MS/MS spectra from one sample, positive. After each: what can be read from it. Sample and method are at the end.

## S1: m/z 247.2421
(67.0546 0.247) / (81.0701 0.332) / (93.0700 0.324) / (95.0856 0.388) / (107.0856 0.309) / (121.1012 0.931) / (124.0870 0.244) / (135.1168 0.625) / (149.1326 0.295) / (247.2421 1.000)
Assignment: Composition C18H31+; not identified further. Confidence 1.00. It comes off at 8.4 min.
Annotated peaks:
- 67.0546: C5H7+
- 81.0701: C6H9+
- 93.0700: C7H9+
- 95.0856: C7H11+
- 107.0856: C8H11+
- 121.1012: C9H13+
- 135.1168: C10H15+
- 149.1326: C11H17+
- 247.2421: C18H31+ precursor

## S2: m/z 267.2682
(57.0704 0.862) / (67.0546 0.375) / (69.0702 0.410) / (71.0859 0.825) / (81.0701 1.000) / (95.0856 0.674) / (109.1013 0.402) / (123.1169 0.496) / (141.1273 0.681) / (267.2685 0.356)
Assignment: Composition C18H35O+; not identified further. Likely class: Fatty Acyls. Confidence 1.00. It comes off at 8.2 min.
Annotated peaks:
- 57.0704: C4H9+
- 67.0546: C5H7+
- 69.0702: C5H9+
- 71.0859: C5H11+
- 81.0701: C6H9+
- 95.0856: C7H11+
- 109.1013: C8H13+
- 123.1169: C9H15+
- 141.1273: C9H17O+
- 267.2685: C18H35O+ precursor

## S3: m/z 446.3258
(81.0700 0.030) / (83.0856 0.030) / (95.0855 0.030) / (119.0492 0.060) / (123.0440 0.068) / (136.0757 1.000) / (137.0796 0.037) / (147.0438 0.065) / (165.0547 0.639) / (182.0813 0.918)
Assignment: Composition C27H44NO4+; not identified further. Likely class: Carboxylic acids and derivatives. Confidence 1.00. It comes off at 8.1 min.
Annotated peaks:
- 119.0492: C8H7O+
- 123.0440: C7H7O2+
- 136.0757: C8H10NO+
- 147.0438: C9H7O2+
- 165.0547: C9H9O3+
- 182.0813: C9H12NO3+

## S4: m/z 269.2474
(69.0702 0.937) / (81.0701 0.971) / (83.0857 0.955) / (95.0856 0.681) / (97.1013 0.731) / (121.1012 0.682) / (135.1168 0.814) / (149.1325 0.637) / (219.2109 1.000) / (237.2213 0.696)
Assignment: Composition C17H33O2+; not identified further. Likely class: Fatty Acyls. Confidence 1.00. It comes off at 8.1 min.
Annotated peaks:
- 69.0702: C5H9+
- 81.0701: C6H9+
- 83.0857: C6H11+
- 95.0856: C7H11+
- 97.1013: C7H13+
- 121.1012: C9H13+
- 135.1168: C10H15+
- 219.2109: C16H27+
- 237.2213: C16H29O+
Structure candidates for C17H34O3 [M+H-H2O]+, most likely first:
- methyl 7-hydroxyhexadecanoate, CCCCCCCCCC(O)CCCCCC(=O)OC, p=0.07
- methyl 10-hydroxyhexadecanoate, CCCCCCC(O)CCCCCCCCC(=O)OC, p=0.07
- methyl 8-hydroxyhexadecanoate, CCCCCCCCC(O)CCCCCCC(=O)OC, p=0.06
- methyl 6-hydroxyhexadecanoate, CCCCCCCCCCC(O)CCCCC(=O)OC, p=0.05
- methyl 9-hydroxyhexadecanoate, CCCCCCCC(O)CCCCCCCC(=O)OC, p=0.03
- something else, p=0.72

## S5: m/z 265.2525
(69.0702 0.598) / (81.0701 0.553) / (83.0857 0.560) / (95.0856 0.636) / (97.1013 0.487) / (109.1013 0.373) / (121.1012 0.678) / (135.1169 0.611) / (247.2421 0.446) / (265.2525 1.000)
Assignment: Composition C18H33O+; not identified further. Likely class: Fatty Acyls. Confidence 1.00. It comes off at 8.4 min.
Annotated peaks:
- 69.0702: C5H9+
- 81.0701: C6H9+
- 83.0857: C6H11+
- 95.0856: C7H11+
- 97.1013: C7H13+
- 109.1013: C8H13+
- 121.1012: C9H13+
- 135.1169: C10H15+
- 247.2421: C18H31+
- 265.2525: C18H33O+ precursor

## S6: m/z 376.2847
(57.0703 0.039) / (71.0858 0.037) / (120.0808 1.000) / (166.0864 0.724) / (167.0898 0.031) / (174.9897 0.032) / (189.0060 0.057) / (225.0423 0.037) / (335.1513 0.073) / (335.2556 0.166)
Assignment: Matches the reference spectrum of N-Tetradecanoylphenylalanine. Formula C23H37NO3, ion [M+H]+, structure c1ccccc1CC(NC(=O)CCCCCCCCCCCCC)C(=O)O. Chain isomers are possible. It comes off at 8.2 min.
Annotated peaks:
- 57.0703: C4H9+
- 71.0858: C5H11+
- 120.0808: C8H10N+
- 166.0864: C9H12NO2+

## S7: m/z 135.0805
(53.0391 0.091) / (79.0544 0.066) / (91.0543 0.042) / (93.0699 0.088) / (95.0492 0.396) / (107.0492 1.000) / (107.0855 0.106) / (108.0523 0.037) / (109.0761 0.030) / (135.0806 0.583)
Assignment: Composition C9H11O+; not identified further. Likely class: Phenol ethers. Confidence 1.00. It comes off at 8.1 min.
Annotated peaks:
- 53.0391: C4H5+
- 79.0544: C6H7+
- 91.0543: C7H7+
- 93.0699: C7H9+
- 95.0492: C6H7O+
- 107.0492: C7H7O+
- 107.0855: C8H11+
- 135.0806: C9H11O+ precursor

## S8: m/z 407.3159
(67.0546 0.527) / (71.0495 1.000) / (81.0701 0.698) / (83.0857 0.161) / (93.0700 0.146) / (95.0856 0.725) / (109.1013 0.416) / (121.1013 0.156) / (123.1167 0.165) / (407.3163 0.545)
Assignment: Composition C25H43O4+; not identified further. Confidence 1.00. It comes off at 8.0 min.
Annotated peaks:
- 67.0546: C5H7+
- 71.0495: C4H7O+
- 81.0701: C6H9+
- 83.0857: C6H11+
- 93.0700: C7H9+
- 95.0856: C7H11+
- 109.1013: C8H13+
- 121.1013: C9H13+
- 123.1167: C9H15+
- 407.3163: C25H43O4+ precursor

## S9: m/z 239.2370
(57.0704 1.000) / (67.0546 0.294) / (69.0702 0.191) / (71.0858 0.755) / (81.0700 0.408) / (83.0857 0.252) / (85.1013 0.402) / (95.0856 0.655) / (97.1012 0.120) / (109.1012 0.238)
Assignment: Composition C16H31O+; not identified further. Likely class: Fatty Acyls. Confidence 1.00. It comes off at 8.2 min.
Annotated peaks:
- 57.0704: C4H9+
- 67.0546: C5H7+
- 69.0702: C5H9+
- 71.0858: C5H11+
- 81.0700: C6H9+
- 83.0857: C6H11+
- 85.1013: C6H13+
- 95.0856: C7H11+
- 97.1012: C7H13+
- 109.1012: C8H13+

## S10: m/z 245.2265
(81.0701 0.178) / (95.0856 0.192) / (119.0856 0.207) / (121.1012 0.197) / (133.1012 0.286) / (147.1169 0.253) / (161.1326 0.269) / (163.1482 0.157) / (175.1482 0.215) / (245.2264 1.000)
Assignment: Formula only (level 4): ion C18H29+; adduct uncertain. It comes off at 8.4 min.
Annotated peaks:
- 81.0701: C6H9+
- 95.0856: C7H11+
- 119.0856: C9H11+
- 121.1012: C9H13+
- 133.1012: C10H13+
- 147.1169: C11H15+
- 161.1326: C12H17+
- 163.1482: C12H19+
- 175.1482: C13H19+
- 245.2264: C18H29+ precursor

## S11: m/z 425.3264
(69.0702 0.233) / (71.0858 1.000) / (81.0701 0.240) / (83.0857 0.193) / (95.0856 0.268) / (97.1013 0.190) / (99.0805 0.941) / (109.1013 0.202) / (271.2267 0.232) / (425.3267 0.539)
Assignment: Composition C25H45O5+; not identified further. Confidence 0.95. It comes off at 8.4 min.
Annotated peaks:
- 69.0702: C5H9+
- 71.0858: C5H11+
- 81.0701: C6H9+
- 83.0857: C6H11+
- 95.0856: C7H11+
- 97.1013: C7H13+
- 99.0805: C6H11O+
- 109.1013: C8H13+
- 271.2267: C16H31O3+
- 425.3267: C25H45O5+ precursor

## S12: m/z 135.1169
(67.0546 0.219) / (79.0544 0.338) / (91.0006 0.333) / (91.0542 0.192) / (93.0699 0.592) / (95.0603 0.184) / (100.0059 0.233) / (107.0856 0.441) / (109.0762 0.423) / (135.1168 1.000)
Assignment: Composition C10H15+; not identified further. Confidence 0.99. It comes off at 8.4 min.
Annotated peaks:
- 67.0546: C5H7+
- 79.0544: C6H7+
- 91.0542: C7H7+
- 93.0699: C7H9+
- 107.0856: C8H11+
- 135.1168: C10H15+ precursor

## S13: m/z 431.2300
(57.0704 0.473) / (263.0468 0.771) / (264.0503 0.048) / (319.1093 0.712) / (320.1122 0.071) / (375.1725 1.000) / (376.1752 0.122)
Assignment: No confident match or formula. It comes off at 8.2 min.

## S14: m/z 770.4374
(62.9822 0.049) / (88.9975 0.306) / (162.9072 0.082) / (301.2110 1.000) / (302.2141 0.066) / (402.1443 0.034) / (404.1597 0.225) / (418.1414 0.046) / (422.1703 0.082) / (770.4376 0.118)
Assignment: Unknown. It comes off at 8.3 min.

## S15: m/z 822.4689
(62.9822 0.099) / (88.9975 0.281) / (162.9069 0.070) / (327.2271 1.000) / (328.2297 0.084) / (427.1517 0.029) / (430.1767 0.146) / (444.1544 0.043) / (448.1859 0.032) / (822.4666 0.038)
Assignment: No annotation. It comes off at 8.5 min.

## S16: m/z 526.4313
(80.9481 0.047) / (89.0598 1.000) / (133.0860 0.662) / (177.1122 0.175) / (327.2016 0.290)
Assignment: C27H60NO8+; most likely C27H56O8 as [M+NH4]+. No structure assigned. Likely class: Organooxygen compounds. Confidence 0.99. It comes off at 8.1 min.
Annotated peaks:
- 327.2016: C14H31O8+
Structure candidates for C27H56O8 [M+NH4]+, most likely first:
- CCCCCCCCCCCCCOCCOCCOCCOCCOCCOCCOCCO, p=0.19
- CCCCCCCCCCCC(C)OCCOCCOCCOCCOCCOCCOCCO (in silico), p=0.10
- something else, p=0.71

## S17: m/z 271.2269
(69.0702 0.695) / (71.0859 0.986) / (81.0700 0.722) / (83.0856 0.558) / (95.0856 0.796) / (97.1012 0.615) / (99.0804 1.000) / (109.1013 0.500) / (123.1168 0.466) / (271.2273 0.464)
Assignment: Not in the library, but it fragments like FA 18:2;O offset by -26.0157 = -C2H2. Formula C16H30O3, [M+H]+. Probably C2H2 fewer; the site is not known. Treat the relationship as a lead only. It comes off at 8.2 min.
Annotated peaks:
- 69.0702: C5H9+
- 71.0859: C5H11+
- 81.0700: C6H9+
- 83.0856: C6H11+
- 95.0856: C7H11+
- 97.1012: C7H13+
- 99.0804: C6H11O+
- 109.1013: C8H13+
- 123.1168: C9H15+
- 271.2273: C16H31O3+ precursor

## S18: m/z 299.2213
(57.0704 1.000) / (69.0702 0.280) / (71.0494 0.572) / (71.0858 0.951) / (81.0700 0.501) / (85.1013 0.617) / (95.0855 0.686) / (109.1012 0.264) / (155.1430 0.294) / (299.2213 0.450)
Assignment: Composition C17H31O4+; not identified further. Confidence 1.00. It comes off at 8.4 min.
Annotated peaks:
- 57.0704: C4H9+
- 69.0702: C5H9+
- 71.0494: C4H7O+
- 71.0858: C5H11+
- 81.0700: C6H9+
- 85.1013: C6H13+
- 95.0855: C7H11+
- 109.1012: C8H13+
- 155.1430: C10H19O+
- 299.2213: C17H31O4+ precursor
Structure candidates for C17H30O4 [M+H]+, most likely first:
- CCCCCCCCCCCC(=O)C1C(=O)OCC1CO (in silico), p=0.12
- something else, p=0.88

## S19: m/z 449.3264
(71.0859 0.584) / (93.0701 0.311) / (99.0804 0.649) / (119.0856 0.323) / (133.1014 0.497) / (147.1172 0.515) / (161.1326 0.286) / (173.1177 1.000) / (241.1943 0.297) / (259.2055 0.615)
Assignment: Composition C27H45O5+; not identified further. Likely class: Glycerolipids. Confidence 0.99. It comes off at 8.1 min.
Annotated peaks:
- 71.0859: C5H11+
- 93.0701: C7H9+
- 99.0804: C6H11O+
- 119.0856: C9H11+
- 133.1014: C10H13+
- 147.1172: C11H15+
- 161.1326: C12H17+
- 173.1177: C9H17O3+
- 241.1943: C18H25+
- 259.2055: C18H27O+

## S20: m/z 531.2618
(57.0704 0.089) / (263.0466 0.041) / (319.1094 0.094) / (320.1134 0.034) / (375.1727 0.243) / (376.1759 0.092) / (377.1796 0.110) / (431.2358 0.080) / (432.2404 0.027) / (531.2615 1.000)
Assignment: Unassigned. It comes off at 8.2 min.

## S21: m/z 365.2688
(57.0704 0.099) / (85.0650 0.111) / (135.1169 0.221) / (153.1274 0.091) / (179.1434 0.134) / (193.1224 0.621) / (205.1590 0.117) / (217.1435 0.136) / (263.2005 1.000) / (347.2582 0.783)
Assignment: Composition C22H37O4+; not identified further. Confidence 0.97. It comes off at 8.3 min.
Annotated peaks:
- 57.0704: C4H9+
- 85.0650: C5H9O+
- 135.1169: C10H15+
- 153.1274: C10H17O+
- 179.1434: C12H19O+
- 193.1224: C12H17O2+
- 205.1590: C14H21O+
- 217.1435: C11H21O4+
- 263.2005: C17H27O2+
- 347.2582: C22H35O3+

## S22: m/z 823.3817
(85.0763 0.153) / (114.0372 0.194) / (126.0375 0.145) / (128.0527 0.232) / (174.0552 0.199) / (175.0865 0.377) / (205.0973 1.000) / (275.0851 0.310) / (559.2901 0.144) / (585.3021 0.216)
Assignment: Unassigned. It comes off at 8.2 min.

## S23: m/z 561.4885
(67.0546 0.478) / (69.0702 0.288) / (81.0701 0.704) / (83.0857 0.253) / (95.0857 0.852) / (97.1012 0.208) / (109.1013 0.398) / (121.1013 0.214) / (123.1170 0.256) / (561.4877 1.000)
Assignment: Composition C36H65O4+; not identified further. Confidence 1.00. It comes off at 8.5 min.
Annotated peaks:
- 67.0546: C5H7+
- 69.0702: C5H9+
- 81.0701: C6H9+
- 83.0857: C6H11+
- 95.0857: C7H11+
- 97.1012: C7H13+
- 109.1013: C8H13+
- 121.1013: C9H13+
- 123.1170: C9H15+
- 561.4877: C36H65O4+ precursor

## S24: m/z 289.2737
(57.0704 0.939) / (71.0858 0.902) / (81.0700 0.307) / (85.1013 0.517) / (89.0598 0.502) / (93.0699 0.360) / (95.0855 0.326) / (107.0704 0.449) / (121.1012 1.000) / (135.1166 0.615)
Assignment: C17H37O3+; most likely C17H36O3 as [M+H]+. No structure assigned. Confidence 0.97. It comes off at 8.0 min.
Annotated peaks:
- 57.0704: C4H9+
- 71.0858: C5H11+
- 81.0700: C6H9+
- 85.1013: C6H13+
- 93.0699: C7H9+
- 95.0855: C7H11+
- 107.0704: C4H11O3+
- 121.1012: C9H13+
- 135.1166: C10H15+
Structure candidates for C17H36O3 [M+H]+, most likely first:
- 2-(2-tridecoxyethoxy)ethanol, CCCCCCCCCCCCCOCCOCCO, p=0.30
- 2-[2-(11-methyldodecoxy)ethoxy]ethanol, CC(C)CCCCCCCCCCOCCOCCO, p=0.04
- something else, p=0.66

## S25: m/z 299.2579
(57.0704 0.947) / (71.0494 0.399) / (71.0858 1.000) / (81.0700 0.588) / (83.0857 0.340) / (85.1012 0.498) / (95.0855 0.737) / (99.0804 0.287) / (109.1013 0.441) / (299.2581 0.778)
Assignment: Composition C18H35O3+; not identified further. Likely class: Glycerolipids. Confidence 1.00. It comes off at 8.4 min.
Annotated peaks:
- 57.0704: C4H9+
- 71.0494: C4H7O+
- 71.0858: C5H11+
- 81.0700: C6H9+
- 83.0857: C6H11+
- 85.1012: C6H13+
- 95.0855: C7H11+
- 99.0804: C6H11O+
- 109.1013: C8H13+
- 299.2581: C18H35O3+ precursor

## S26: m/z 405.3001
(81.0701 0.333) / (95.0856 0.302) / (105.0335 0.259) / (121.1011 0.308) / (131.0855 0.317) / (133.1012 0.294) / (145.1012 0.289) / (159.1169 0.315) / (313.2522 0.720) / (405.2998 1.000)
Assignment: Composition C25H41O4+; not identified further. Likely class: Glycerolipids. Confidence 1.00. It comes off at 8.2 min.
Annotated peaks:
- 81.0701: C6H9+
- 95.0856: C7H11+
- 105.0335: C7H5O+
- 121.1011: C9H13+
- 131.0855: C10H11+
- 133.1012: C10H13+
- 145.1012: C11H13+
- 159.1169: C12H15+
- 313.2522: C22H33O+
- 405.2998: C25H41O4+ precursor

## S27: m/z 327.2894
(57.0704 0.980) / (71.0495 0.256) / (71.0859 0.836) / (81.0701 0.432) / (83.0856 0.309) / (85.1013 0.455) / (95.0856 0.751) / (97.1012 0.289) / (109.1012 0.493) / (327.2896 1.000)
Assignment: Composition C20H39O3+; not identified further. Likely class: Glycerolipids. Confidence 1.00. It comes off at 8.5 min.
Annotated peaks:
- 57.0704: C4H9+
- 71.0495: C4H7O+
- 71.0859: C5H11+
- 81.0701: C6H9+
- 83.0856: C6H11+
- 85.1013: C6H13+
- 95.0856: C7H11+
- 97.1012: C7H13+
- 109.1012: C8H13+
- 327.2896: C20H39O3+ precursor

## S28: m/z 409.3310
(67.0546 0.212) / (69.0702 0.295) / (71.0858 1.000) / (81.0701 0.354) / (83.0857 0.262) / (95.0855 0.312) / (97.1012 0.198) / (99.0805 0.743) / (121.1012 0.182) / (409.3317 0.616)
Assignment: Composition C25H45O4+; not identified further. Likely class: Glycerolipids. Confidence 0.98. It comes off at 8.3 min.
Annotated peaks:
- 67.0546: C5H7+
- 69.0702: C5H9+
- 71.0858: C5H11+
- 81.0701: C6H9+
- 83.0857: C6H11+
- 95.0855: C7H11+
- 97.1012: C7H13+
- 99.0805: C6H11O+
- 121.1012: C9H13+
- 409.3317: C25H45O4+ precursor

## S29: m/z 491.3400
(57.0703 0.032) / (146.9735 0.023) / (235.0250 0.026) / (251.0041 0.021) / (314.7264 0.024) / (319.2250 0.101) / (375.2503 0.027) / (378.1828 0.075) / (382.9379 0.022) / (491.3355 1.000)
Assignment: No annotation. It comes off at 8.2 min.

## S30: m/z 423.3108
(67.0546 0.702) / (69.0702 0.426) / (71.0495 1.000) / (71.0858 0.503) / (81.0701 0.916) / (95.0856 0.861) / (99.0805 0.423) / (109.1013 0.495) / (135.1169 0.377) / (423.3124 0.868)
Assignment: Composition C25H43O5+; not identified further. Confidence 0.99. It comes off at 8.3 min.
Annotated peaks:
- 67.0546: C5H7+
- 69.0702: C5H9+
- 71.0495: C4H7O+
- 71.0858: C5H11+
- 81.0701: C6H9+
- 95.0856: C7H11+
- 99.0805: C6H11O+
- 109.1013: C8H13+
- 135.1169: C10H15+
- 423.3124: C25H43O5+ precursor

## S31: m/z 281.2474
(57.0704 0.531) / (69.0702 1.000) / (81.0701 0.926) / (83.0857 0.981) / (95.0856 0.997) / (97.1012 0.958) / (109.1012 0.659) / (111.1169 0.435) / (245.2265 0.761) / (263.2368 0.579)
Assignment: Composition C18H33O2+; not identified further. Likely class: Fatty Acyls. Confidence 1.00. It comes off at 8.5 min.
Annotated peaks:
- 57.0704: C4H9+
- 69.0702: C5H9+
- 81.0701: C6H9+
- 83.0857: C6H11+
- 95.0856: C7H11+
- 97.1012: C7H13+
- 109.1012: C8H13+
- 111.1169: C8H15+
- 245.2265: C18H29+
- 263.2368: C18H31O+

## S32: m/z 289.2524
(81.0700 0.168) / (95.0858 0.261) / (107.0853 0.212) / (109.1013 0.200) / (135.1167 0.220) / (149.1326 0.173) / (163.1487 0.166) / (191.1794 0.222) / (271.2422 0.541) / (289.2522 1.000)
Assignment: Composition C20H33O+; not identified further. Likely class: Fatty Acyls. Confidence 1.00. It comes off at 8.2 min.
Annotated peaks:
- 81.0700: C6H9+
- 95.0858: C7H11+
- 107.0853: C8H11+
- 109.1013: C8H13+
- 135.1167: C10H15+
- 149.1326: C11H17+
- 163.1487: C12H19+
- 191.1794: C14H23+
- 271.2422: C20H31+
- 289.2522: C20H33O+ precursor

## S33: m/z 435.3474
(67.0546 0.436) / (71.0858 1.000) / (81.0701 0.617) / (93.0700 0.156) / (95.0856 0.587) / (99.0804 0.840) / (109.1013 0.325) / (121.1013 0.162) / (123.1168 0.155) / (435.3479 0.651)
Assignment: Composition C27H47O4+; not identified further. Confidence 0.99. It comes off at 8.5 min.
Annotated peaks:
- 67.0546: C5H7+
- 71.0858: C5H11+
- 81.0701: C6H9+
- 93.0700: C7H9+
- 95.0856: C7H11+
- 99.0804: C6H11O+
- 109.1013: C8H13+
- 121.1013: C9H13+
- 123.1168: C9H15+
- 435.3479: C27H47O4+ precursor

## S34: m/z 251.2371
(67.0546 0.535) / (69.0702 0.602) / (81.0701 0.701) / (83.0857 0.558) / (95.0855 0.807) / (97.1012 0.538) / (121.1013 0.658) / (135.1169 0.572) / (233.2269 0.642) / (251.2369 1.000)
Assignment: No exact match. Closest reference: FA 18:1 ([M+H-H2O]+ 265.2526), shifted by -14.0157 (-CH2). That gives C17H31O+. It comes off at 8.1 min.
Annotated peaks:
- 67.0546: C5H7+
- 69.0702: C5H9+
- 81.0701: C6H9+
- 83.0857: C6H11+
- 95.0855: C7H11+
- 97.1012: C7H13+
- 121.1013: C9H13+
- 135.1169: C10H15+
- 233.2269: C17H29+
- 251.2369: C17H31O+ precursor

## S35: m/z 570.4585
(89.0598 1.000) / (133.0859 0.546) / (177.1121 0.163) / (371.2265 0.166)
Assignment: C29H64NO9+; most likely C29H60O9 as [M+NH4]+. No structure assigned. Likely class: Organooxygen compounds. Confidence 0.96. It comes off at 8.1 min.
Annotated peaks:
- 89.0598: C4H9O2+
- 133.0859: C6H13O3+
- 177.1121: C8H17O4+
- 371.2265: C16H35O9+
Structure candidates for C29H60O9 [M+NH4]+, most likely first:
- CCCCCCCCCCCC(C)OCCOCCOCCOCCOCCOCCOCCOCCO, p=0.26
- CCCCCCCCCCCCCOCCOCCOCCOCCOCCOCCOCCOCCO, p=0.14
- CCCCCCCCCCC(CC)OCCOCCOCCOCCOCCOCCOCCOCCO (in silico), p=0.04
- CCCCCCC(CCCCCC)OCCOCCOCCOCCOCCOCCOCCOCCO (in silico), p=0.03
- something else, p=0.53

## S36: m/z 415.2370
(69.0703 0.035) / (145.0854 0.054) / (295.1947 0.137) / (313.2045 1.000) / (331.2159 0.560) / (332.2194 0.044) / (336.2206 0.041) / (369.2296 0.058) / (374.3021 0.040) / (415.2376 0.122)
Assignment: No confident match or formula. It comes off at 8.3 min.

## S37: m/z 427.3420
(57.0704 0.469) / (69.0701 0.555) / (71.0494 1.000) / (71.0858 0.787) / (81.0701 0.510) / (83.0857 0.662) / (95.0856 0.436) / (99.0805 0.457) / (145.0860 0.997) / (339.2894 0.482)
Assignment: Ion formula probably C25H47O5+. It comes off at 8.3 min.
Annotated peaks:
- 57.0704: C4H9+
- 69.0701: C5H9+
- 71.0494: C4H7O+
- 71.0858: C5H11+
- 81.0701: C6H9+
- 83.0857: C6H11+
- 95.0856: C7H11+
- 99.0805: C6H11O+
- 145.0860: C7H13O3+
- 339.2894: C21H39O3+

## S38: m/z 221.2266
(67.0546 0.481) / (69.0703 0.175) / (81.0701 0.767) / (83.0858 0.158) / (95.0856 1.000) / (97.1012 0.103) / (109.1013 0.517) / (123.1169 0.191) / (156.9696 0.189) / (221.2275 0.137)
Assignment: Composition C16H29+; not identified further. Confidence 0.95. It comes off at 8.3 min.
Annotated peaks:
- 67.0546: C5H7+
- 69.0703: C5H9+
- 81.0701: C6H9+
- 83.0858: C6H11+
- 95.0856: C7H11+
- 97.1012: C7H13+
- 109.1013: C8H13+
- 123.1169: C9H15+
- 221.2275: C16H29+ precursor

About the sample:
Source given for the study: food fermentation metagenome
MS platform: Q Exactive
Study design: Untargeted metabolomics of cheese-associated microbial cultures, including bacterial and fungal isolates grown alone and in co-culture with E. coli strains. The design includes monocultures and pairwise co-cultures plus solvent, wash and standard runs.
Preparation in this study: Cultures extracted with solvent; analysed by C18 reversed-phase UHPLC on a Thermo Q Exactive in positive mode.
Method: C18 RP-UHPLC positive, Q Exactive
Data set: cheese cultures - Jan 2018
Keywords: cheese, bacteria, fungi, untargeted
